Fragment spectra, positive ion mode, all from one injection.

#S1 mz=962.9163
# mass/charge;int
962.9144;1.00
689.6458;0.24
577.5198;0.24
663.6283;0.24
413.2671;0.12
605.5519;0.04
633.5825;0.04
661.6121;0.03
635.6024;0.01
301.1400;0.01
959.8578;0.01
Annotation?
Lipid: TG 58:1 (C61H116O6, [M+NH4]+). Only the total of carbons and double bonds is known. RT 11.7 min.
Annotated peaks: m/z 577.5198 C37H69O4+ | m/z 605.5519 C39H73O4+ | m/z 633.5825 C41H77O4+ | m/z 661.6121 C43H81O4+ | m/z 663.6283 C43H83O4+ | m/z 689.6458 C45H85O4+ | m/z 962.9144 C61H120NO6+ (precursor)

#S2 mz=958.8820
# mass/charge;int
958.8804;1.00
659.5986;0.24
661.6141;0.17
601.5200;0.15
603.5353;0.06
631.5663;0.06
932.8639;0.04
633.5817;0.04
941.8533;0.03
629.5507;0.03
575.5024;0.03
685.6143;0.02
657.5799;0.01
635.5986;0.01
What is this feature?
Lipid: TG 58:3 (C61H112O6, [M+NH4]+). RT 11.2 min.
Annotated peaks: m/z 575.5024 C37H67O4+ | m/z 601.5200 C39H69O4+ | m/z 603.5353 C39H71O4+ | m/z 629.5507 C41H73O4+ | m/z 631.5663 C41H75O4+ | m/z 633.5817 C41H77O4+ | m/z 635.5986 C41H79O4+ | m/z 657.5799 C43H77O4+ | m/z 659.5986 C43H79O4+ | m/z 661.6141 C43H81O4+ | m/z 685.6143 C45H81O4+ | m/z 932.8639 C59H114NO6+ loss of C2H2 | m/z 941.8533 C61H113O6+ loss of NH3 | m/z 958.8804 C61H116NO6+ (precursor)

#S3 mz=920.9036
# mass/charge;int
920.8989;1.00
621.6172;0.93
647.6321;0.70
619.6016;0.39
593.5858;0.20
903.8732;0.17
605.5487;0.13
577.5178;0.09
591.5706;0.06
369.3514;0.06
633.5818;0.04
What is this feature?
Tentative composition C59H118NO5+. RT 11.9 min.
Annotated peaks: m/z 369.3514 C27H45+ | m/z 591.5706 C39H75O3+ | m/z 593.5858 C39H77O3+ | m/z 619.6016 C41H79O3+ | m/z 621.6172 C41H81O3+ | m/z 647.6321 C43H83O3+ | m/z 903.8732 C59H115O5+ loss of NH3 | m/z 920.8989 C59H118NO5+ (precursor)

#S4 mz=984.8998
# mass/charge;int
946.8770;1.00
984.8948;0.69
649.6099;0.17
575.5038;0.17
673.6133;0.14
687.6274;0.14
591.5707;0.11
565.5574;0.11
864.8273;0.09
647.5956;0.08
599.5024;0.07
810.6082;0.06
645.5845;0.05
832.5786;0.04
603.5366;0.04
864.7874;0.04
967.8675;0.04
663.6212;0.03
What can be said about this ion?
Composition C63H118NO6+; not identified further. Estimated probability 0.99. RT 11.3 min.
Annotated peaks: m/z 565.5574 C37H73O3+ | m/z 575.5038 C37H67O4+ | m/z 591.5707 C39H75O3+ | m/z 599.5024 C39H67O4+ | m/z 603.5366 C39H71O4+ | m/z 645.5845 C42H77O4+ | m/z 647.5956 C42H79O4+ | m/z 649.6099 C42H81O4+ | m/z 673.6133 C44H81O4+ | m/z 687.6274 C45H83O4+ | m/z 864.8273 C62H106N+ | m/z 946.8770 C60H116NO6+ loss of C3H2 | m/z 984.8948 C63H118NO6+ (precursor)

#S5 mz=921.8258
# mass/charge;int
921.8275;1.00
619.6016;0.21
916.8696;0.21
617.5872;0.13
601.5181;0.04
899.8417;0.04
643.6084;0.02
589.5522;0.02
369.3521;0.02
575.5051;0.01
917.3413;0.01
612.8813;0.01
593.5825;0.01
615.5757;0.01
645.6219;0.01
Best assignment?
Tentative composition C59H110NaO5+. RT 11.4 min.
Annotated peaks: m/z 369.3521 C27H45+ | m/z 575.5051 C37H67O4+ | m/z 593.5825 C39H77O3+ | m/z 921.8275 C59H110NaO5+ (precursor)

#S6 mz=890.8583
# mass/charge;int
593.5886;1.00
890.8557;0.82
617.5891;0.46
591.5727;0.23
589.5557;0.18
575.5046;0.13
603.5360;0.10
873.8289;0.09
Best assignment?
Tentative composition C57H112NO5+. RT 11.3 min.
Annotated peaks: m/z 589.5557 C39H73O3+ | m/z 591.5727 C39H75O3+ | m/z 593.5886 C39H77O3+ | m/z 617.5891 C41H77O3+ | m/z 873.8289 C57H109O5+ loss of NH3 | m/z 890.8557 C57H112NO5+ (precursor)

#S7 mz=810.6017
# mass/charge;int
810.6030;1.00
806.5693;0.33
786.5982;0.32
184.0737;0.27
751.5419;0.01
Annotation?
phosphatidylcholine; PC 38:4; C46H84NO8P; [M+H]+. RT 11.3 min.
Annotated peaks: m/z 184.0737 C5H15NO4P+ | m/z 810.6030 C46H85NO8P+ (precursor)

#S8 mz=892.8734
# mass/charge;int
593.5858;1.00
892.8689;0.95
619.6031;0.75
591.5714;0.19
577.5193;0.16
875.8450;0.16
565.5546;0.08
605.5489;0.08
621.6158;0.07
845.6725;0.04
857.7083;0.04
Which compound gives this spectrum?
Tentative composition C57H114NO5+. RT 11.6 min.
Annotated peaks: m/z 565.5546 C37H73O3+ | m/z 591.5714 C39H75O3+ | m/z 593.5858 C39H77O3+ | m/z 619.6031 C41H79O3+ | m/z 621.6158 C41H81O3+ | m/z 875.8450 C57H111O5+ loss of NH3 | m/z 892.8689 C57H114NO5+ (precursor)

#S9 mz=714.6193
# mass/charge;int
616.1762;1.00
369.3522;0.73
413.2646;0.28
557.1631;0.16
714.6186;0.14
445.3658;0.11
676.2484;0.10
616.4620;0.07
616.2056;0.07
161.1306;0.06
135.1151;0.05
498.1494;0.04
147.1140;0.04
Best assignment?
Fragments are those of a cholesteryl ester. Mass fits CE 22:6, C49H76O2, as [M+NH4]+. RT 11.3 min.
Annotated peaks: m/z 369.3522 C27H45+ | m/z 714.6186 C49H80NO2+ (precursor)

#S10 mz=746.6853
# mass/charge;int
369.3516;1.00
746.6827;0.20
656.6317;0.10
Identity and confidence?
CE 24:4, C51H84O2, [M+NH4]+; cholesteryl ester by its class-specific fragments. Double-bond position and branching are not determined. RT 11.2 min.
Annotated peaks: m/z 369.3516 C27H45+ | m/z 656.6317 C44H82NO2+ loss of C7H6 | m/z 746.6827 C51H88NO2+ (precursor)

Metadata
Organism: Mus musculus
Material: plasma
Time: 10 months
Treatment: maternal control diet plus BPA
Title: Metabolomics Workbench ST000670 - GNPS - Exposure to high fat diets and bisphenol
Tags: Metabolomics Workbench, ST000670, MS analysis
